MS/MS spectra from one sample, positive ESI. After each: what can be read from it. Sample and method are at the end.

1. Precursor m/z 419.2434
57.070 <48.5> C4H9+
71.086 <100.0> C5H11+
85.101 <68.8> C6H13+
107.086 <8.6> C8H11+
109.101 <8.9> C8H13+
121.101 <15.6>
133.101 <7.7>
147.117 <10.3> C11H15+
149.024 <67.4> C8H5O3+
173.133 <8.1> C13H17+
193.123 <8.6> C12H17O2+
281.226 <15.2>
309.222 <19.5> C22H29O+
327.232 <43.7> C22H31O2+ (loss of C2H4O4)
355.227 <75.5> C23H31O3+ (loss of CH2O2 + H2O)
373.237 <30.8> C23H33O4+ (loss of CH2O2)
401.234 <30.0> C24H33O5+ (loss of H2O)
419.242 <9.6> precursor
ID: Composition C24H35O6+; not identified further. Estimated probability 0.90. It comes off at 609 s.

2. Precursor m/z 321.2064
67.055 <9.6> C5H7+
81.070 <11.0> C6H9+
93.070 <8.8> C7H9+
95.086 <11.7> C7H11+
105.070 <9.1> C8H9+
107.086 <8.7> C8H11+
119.086 <10.3> C9H11+
133.101 <8.7>
145.101 <12.6> C11H13+
147.117 <7.9> C11H15+
157.102 <8.2> C12H13+
161.096 <8.1> C11H13O+
177.091 <8.1> C11H13O2+
187.112 <7.5> C13H15O+
267.174 <8.2> C19H23O+ (loss of 3 H2O)
285.186 <32.1> C19H25O2+ (loss of 2 H2O)
303.196 <100.0> C19H27O3+ (loss of H2O)
321.206 <40.7> precursor
ID: Composition C19H29O4+; not identified further. Estimated probability 1.00. It comes off at 603 s.

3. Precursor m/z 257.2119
55.055 <26.1> C4H7+
67.055 <22.3> C5H7+
69.070 <58.7> C5H9+
81.070 <48.2> C6H9+
83.086 <48.2> C6H11+
95.086 <51.3> C7H11+
97.101 <68.7> C7H13+
107.086 <24.1> C8H11+
109.101 <35.7> C8H13+
111.117 <25.9> C8H15+
119.086 <23.5> C9H11+
121.101 <34.4>
123.117 <27.9> C9H15+
133.101 <40.6>
147.117 <45.6>
161.133 <20.3> C12H17+ (loss of C3H12O3)
203.180 <100.0> C15H23+ (loss of 3 H2O)
221.190 <68.4> C15H25O+ (loss of 2 H2O)
ID: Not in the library, but it fragments like 16-hydroxypalmitic acid (O=C(O)CCCCCCCCCCCCCCCO) offset by -16.0313 = -CH4. Ion C15H29O3+, neutral C15H28O3. The link is tentative. It comes off at 613 s.

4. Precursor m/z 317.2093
57.070 <7.2> C4H9+
67.055 <4.5> C5H7+
69.070 <10.1> C5H9+
71.086 <6.4> C5H11+
81.070 <13.8> C6H9+
83.086 <11.7> C6H11+
95.086 <13.4> C7H11+
97.101 <10.9> C7H13+
107.086 <5.6> C8H11+
109.101 <10.1> C8H13+
111.117 <4.5> C8H15+
119.086 <4.3> C9H11+
121.101 <4.4>
123.117 <6.4> C9H15+
245.226 <5.2>
271.206 <6.5>
299.200 <6.3>
317.209 <100.0> precursor
ID: Composition C18H30NaO3+; not identified further. Another ion of the same compound would help confirm this. Estimated probability 0.98. It comes off at 644 s.

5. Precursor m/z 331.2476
67.055 <39.3> C5H7+
81.070 <48.2> C6H9+
83.086 <22.6> C6H11+
93.070 <42.6> C7H9+
95.086 <100.0> C7H11+
105.070 <21.2> C8H9+
107.086 <24.0> C8H11+
109.101 <30.6> C8H13+
119.086 <23.2> C9H11+
121.101 <56.8>
133.101 <33.0>
135.117 <47.2>
147.117 <23.2> C11H15+
217.195 <25.4>
235.206 <29.3>
275.201 <46.5>
277.216 <20.9> C18H29O2+ (loss of 3 H2O)
295.227 <86.9> C18H31O3+ (loss of 2 H2O)
ID: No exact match. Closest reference: FA 18:2;O ([M+H]+ 297.2424), shifted by +34.0055 (+H2O2). Likely C18H34O5, observed as [M+H]+. The formula is firmer than the structure. It comes off at 620 s.

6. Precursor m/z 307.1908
67.055 <21.5> C5H7+
69.070 <24.6> C5H9+
81.070 <24.4> C6H9+
93.070 <27.0> C7H9+
95.086 <25.1> C7H11+
107.086 <35.5> C8H11+
119.086 <28.9> C9H11+
121.101 <25.4>
137.060 <34.1> C8H9O2+
139.075 <25.3> C8H11O2+
141.055 <30.8> C7H9O3+
165.091 <25.7> C10H13O2+
167.070 <24.3> C9H11O3+
243.091 <22.9>
263.201 <32.8> C17H27O2+ (loss of CO2)
279.196 <33.1> C17H27O3+ (loss of CO)
289.180 <37.4> C18H25O3+ (loss of H2O)
307.190 <100.0> precursor
ID: Composition C18H27O4+; not identified further. Estimated probability 0.98. It comes off at 638 s.

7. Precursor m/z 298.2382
67.055 <4.3> C5H7+
81.070 <6.0> C6H9+
83.049 <20.2> C5H7O+
93.070 <4.1> C7H9+
95.086 <8.9> C7H11+
107.086 <5.1> C8H11+
109.065 <7.2> C7H9O+
109.101 <6.5> C8H13+
111.081 <8.6> C7H11O+
119.086 <4.7> C9H11+
121.101 <3.1>
125.060 <100.0> C7H9O2+
133.101 <4.4>
189.164 <4.8> C14H21+
207.175 <7.4> C14H23O+ (loss of C3H9NO2)
235.170 <84.4> C15H23O2+ (loss of C2H9NO)
253.180 <16.2> C15H25O3+ (loss of C2H7N)
280.235 <3.5>
ID: Best ion formula, uncertain: C17H32NO3+. Estimated probability 0.69. It comes off at 607 s.

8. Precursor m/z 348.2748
67.055 <10.1> C5H7+
69.070 <8.9> C5H9+
81.070 <21.0> C6H9+
83.086 <15.9> C6H11+
95.086 <21.4> C7H11+
97.101 <16.3> C7H13+
107.086 <9.3> C8H11+
109.101 <17.4> C8H13+
121.101 <28.3>
123.117 <8.5> C9H15+
135.117 <26.9>
217.195 <21.8> C16H25+
235.206 <31.1> C16H27O+
253.216 <25.0> C16H29O2+ (loss of C2H9NO3)
274.190 <12.3>
277.216 <8.3> C18H29O2+ (loss of H9NO3)
295.227 <100.0> C18H31O3+ (loss of 2 H2O + NH3)
313.237 <8.2> C18H33O4+ (loss of H2O + NH3)
ID: Ion C18H38NO5+, likely [M+NH4]+ of C18H34O5; structure open. Estimated probability 0.98. It comes off at 615 s.

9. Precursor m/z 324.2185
67.055 <4.6> C5H7+
69.070 <4.1> C5H9+
81.070 <3.6>
93.070 <5.2> C7H9+
94.065 <5.7> C6H8N+
95.086 <4.8> C7H11+
119.086 <6.8> C9H11+
121.102 <3.2>
148.112 <2.9>
153.055 <6.4> C8H9O3+
154.123 <5.0> C9H16NO+
192.137 <3.5>
194.118 <6.6> C11H16NO2+
260.201 <12.2> C17H26NO+ (loss of CH2O2 + H2O)
278.212 <100.0> C17H28NO2+ (loss of CH2O2)
283.121 <4.0>
306.208 <11.4>
324.218 <76.2> precursor
ID: Ion C18H30NO4+, likely [M+H]+ of C18H29NO4; structure open. Estimated probability 0.92. It comes off at 626 s.

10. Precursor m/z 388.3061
69.070 <8.7> C5H9+
71.086 <6.4> C5H11+
74.097 <38.2>
81.070 <7.7> C6H9+
95.050 <6.8> C6H7O+
99.081 <5.8> C6H11O+
108.081 <6.4>
109.101 <7.5> C8H13+
111.117 <5.2> C8H15+
139.112 <17.3> C9H15O+
144.986 <5.3>
151.113 <7.8> C10H15O+
155.107 <13.8> C9H15O2+
171.138 <100.0> C10H19O2+
173.118 <14.5> C9H17O3+
211.133 <12.0> C12H19O3+
293.212 <49.9> C18H29O3+ (loss of C3H13NO2)
328.341 <5.1>
ID: Composition C21H42NO5+; not identified further. Estimated probability 0.93. It comes off at 602 s.

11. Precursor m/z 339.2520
67.055 <13.5> C5H7+
69.070 <37.5> C5H9+
81.070 <40.1> C6H9+
83.086 <16.5> C6H11+
93.070 <12.4> C7H9+
95.086 <78.5> C7H11+
101.096 <11.9>
107.086 <11.0> C8H11+
109.101 <18.1> C8H13+
121.102 <12.4>
123.080 <18.3> C8H11O+
135.117 <10.1>
141.091 <21.9>
159.102 <16.1>
289.179 <9.2>
303.232 <21.7> C20H31O2+ (loss of 2 H2O)
321.241 <19.7>
339.251 <100.0> precursor
ID: Tentative: FA 20:3;O2 (C20H34O4, [M+H]+). It comes off at 642 s.

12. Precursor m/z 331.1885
67.055 <22.4> C5H7+
69.070 <16.5> C5H9+
81.070 <23.5> C6H9+
93.070 <33.1> C7H9+
95.086 <55.0> C7H11+
105.070 <19.9> C8H9+
107.086 <16.7> C8H11+
109.102 <20.4> C8H13+
119.086 <19.8> C9H11+
121.102 <18.5>
133.101 <27.2>
135.117 <14.7>
147.117 <19.0> C11H15+
175.016 <29.0>
275.201 <46.8>
277.216 <23.4>
313.171 <16.0>
331.188 <100.0> precursor
ID: Composition C18H28NaO4+; not identified further. Another ion of the same compound would help confirm this. Estimated probability 0.93. It comes off at 611 s.

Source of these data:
Instrument: Q Exactive
Sample metadata: method: reverse phase C18, positive ESI, Q Exactive; material: Pickles; extract: methanol-water 1:1
Study: Burger ingredients common human diet
